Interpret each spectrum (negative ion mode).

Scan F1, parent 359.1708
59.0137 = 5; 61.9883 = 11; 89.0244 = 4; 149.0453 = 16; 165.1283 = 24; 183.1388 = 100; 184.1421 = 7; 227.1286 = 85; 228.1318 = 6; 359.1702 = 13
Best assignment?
The ion is C17H27O8-. CE 27.5.

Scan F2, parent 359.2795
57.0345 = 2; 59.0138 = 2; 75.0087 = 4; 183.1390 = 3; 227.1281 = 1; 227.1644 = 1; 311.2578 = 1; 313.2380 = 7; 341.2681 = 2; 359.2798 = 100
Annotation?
The ion is C20H39O5-. CE 27.5.

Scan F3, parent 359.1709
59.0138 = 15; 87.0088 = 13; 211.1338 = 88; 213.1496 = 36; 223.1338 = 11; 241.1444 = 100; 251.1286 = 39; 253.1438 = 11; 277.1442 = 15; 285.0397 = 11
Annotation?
Ion C17H27O8-, likely [M-H]- of C17H28O8; structure open. CE 27.5.

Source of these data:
Study organism: Erythrina variegata
Acquired on: Q Exactive
Study: Reference metabolome of Erythrina variegata, several tissues, redundant spectra removed
